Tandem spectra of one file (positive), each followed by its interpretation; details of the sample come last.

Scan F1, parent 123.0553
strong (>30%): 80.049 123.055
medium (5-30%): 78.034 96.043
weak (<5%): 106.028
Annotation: Best structure, with high confidence: Nicotinamide, NC(=O)c1cccnc1 (C6H6N2O, [M+H]+). Class: Pyridines and derivatives. Confidence 0.90. Retention 0.3 min.
Chance of each structure for C6H6N2O [M+H]+: 0.90 Nicotinamide, NC(=O)c1cccnc1; 0.10 none of these

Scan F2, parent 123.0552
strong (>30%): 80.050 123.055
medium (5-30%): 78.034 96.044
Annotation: Best structure, with high confidence: Nicotinamide, NC(=O)c1cccnc1 (C6H6N2O, [M+H]+). Class: Pyridines and derivatives. Confidence 0.91. Retention 0.3 min.
Chance of each structure for C6H6N2O [M+H]+: 0.91 Nicotinamide, NC(=O)c1cccnc1; 0.09 none of these

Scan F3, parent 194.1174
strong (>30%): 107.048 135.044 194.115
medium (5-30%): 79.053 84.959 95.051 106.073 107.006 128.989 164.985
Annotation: Fragment formulas: 135.044 C8H7O2+, 107.048 C7H7O+. The ion is C11H16NO2+. Confidence 1.00. Retention 0.3 min.

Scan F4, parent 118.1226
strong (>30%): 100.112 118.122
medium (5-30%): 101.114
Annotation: C6H16NO+; most likely C6H15NO as [M+H]+. No structure assigned. Confidence 0.98. Retention 0.3 min.
Chance of each structure for C6H15NO [M+H]+: 0.38 N,N-Diethylethanolamine, CCN(CC)CCO; 0.62 none of these

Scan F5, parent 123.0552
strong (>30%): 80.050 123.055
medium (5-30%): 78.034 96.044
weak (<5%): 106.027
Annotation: Best structure, with high confidence: Nicotinamide, NC(=O)c1cccnc1 (C6H6N2O, [M+H]+). Class: Pyridines and derivatives. Confidence 0.91. Retention 0.3 min.
Chance of each structure for C6H6N2O [M+H]+: 0.91 Nicotinamide, NC(=O)c1cccnc1; 0.09 none of these

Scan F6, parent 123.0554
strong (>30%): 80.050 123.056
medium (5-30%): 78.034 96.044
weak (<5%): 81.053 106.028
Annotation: Best structure, with high confidence: Nicotinamide, NC(=O)c1cccnc1 (C6H6N2O, [M+H]+). Class: Pyridines and derivatives. Confidence 0.91. Retention 0.4 min.
Chance of each structure for C6H6N2O [M+H]+: 0.91 Nicotinamide, NC(=O)c1cccnc1; 0.09 none of these

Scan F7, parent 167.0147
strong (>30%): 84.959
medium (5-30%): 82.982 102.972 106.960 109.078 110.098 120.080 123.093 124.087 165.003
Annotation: Not annotated. Retention 0.4 min.

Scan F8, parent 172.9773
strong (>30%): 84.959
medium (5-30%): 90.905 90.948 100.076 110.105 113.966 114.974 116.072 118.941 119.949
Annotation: Not annotated. Retention 0.4 min.

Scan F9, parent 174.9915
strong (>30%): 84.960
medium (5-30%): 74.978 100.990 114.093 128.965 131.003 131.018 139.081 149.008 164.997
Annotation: Unassigned. Retention 0.5 min.

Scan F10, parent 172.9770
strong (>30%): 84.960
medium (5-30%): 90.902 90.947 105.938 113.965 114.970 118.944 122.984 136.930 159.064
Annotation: No annotation. Retention 0.5 min.

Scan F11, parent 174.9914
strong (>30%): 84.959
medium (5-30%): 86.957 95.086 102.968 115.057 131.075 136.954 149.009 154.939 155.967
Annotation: Unknown. Retention 0.5 min.

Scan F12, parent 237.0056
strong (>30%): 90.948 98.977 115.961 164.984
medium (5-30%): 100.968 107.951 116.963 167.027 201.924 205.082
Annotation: No confident match or formula. Retention 0.6 min.

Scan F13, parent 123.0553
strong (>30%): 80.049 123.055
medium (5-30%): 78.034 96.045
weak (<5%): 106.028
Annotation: Best structure, with high confidence: Nicotinamide, NC(=O)c1cccnc1 (C6H6N2O, [M+H]+). Class: Pyridines and derivatives. Confidence 0.90. Retention 0.6 min.
Chance of each structure for C6H6N2O [M+H]+: 0.90 Nicotinamide, NC(=O)c1cccnc1; 0.10 none of these

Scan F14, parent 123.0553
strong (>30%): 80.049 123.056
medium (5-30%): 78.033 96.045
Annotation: Best structure, with high confidence: Nicotinamide, NC(=O)c1cccnc1 (C6H6N2O, [M+H]+). Confidence 0.91. Retention 0.7 min.
Chance of each structure for C6H6N2O [M+H]+: 0.91 Nicotinamide, NC(=O)c1cccnc1; 0.09 none of these

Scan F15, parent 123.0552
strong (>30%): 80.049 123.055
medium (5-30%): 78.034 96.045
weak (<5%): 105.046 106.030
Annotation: Best structure, with high confidence: Nicotinamide, NC(=O)c1cccnc1 (C6H6N2O, [M+H]+). Class: Pyridines and derivatives. Confidence 0.91. Retention 0.7 min.
Chance of each structure for C6H6N2O [M+H]+: 0.91 Nicotinamide, NC(=O)c1cccnc1; 0.09 none of these

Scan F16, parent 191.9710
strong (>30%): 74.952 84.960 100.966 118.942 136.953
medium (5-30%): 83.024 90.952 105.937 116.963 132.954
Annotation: No confident match or formula. Retention 0.7 min.

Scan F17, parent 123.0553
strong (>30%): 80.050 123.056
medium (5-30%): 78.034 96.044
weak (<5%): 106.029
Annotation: Best structure, with high confidence: Nicotinamide, NC(=O)c1cccnc1 (C6H6N2O, [M+H]+). Class: Pyridines and derivatives. Confidence 0.91. Retention 0.7 min.
Chance of each structure for C6H6N2O [M+H]+: 0.91 Nicotinamide, NC(=O)c1cccnc1; 0.09 none of these

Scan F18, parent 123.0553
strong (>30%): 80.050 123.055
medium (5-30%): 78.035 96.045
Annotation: Assigned ions: 96.045 C5H6NO+, 80.050 C5H6N+, 78.035 C5H4N+. Best structure, with high confidence: Nicotinamide, NC(=O)c1cccnc1 (C6H6N2O, [M+H]+). Confidence 0.91. Retention 0.7 min.
Chance of each structure for C6H6N2O [M+H]+: 0.91 Nicotinamide, NC(=O)c1cccnc1; 0.09 none of these

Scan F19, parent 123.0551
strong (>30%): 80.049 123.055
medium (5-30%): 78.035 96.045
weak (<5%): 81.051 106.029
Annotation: Best structure, with high confidence: Nicotinamide, NC(=O)c1cccnc1 (C6H6N2O, [M+H]+). Confidence 0.91. Retention 0.7 min.
Chance of each structure for C6H6N2O [M+H]+: 0.91 Nicotinamide, NC(=O)c1cccnc1; 0.09 none of these

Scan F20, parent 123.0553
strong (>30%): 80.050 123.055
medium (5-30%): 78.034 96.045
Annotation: Best structure, with high confidence: Nicotinamide, NC(=O)c1cccnc1 (C6H6N2O, [M+H]+). Class: Pyridines and derivatives. Confidence 0.90. Retention 0.8 min.
Chance of each structure for C6H6N2O [M+H]+: 0.90 Nicotinamide, NC(=O)c1cccnc1; 0.10 none of these

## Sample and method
MS platform: maXis
This injection: run type: blank
Study: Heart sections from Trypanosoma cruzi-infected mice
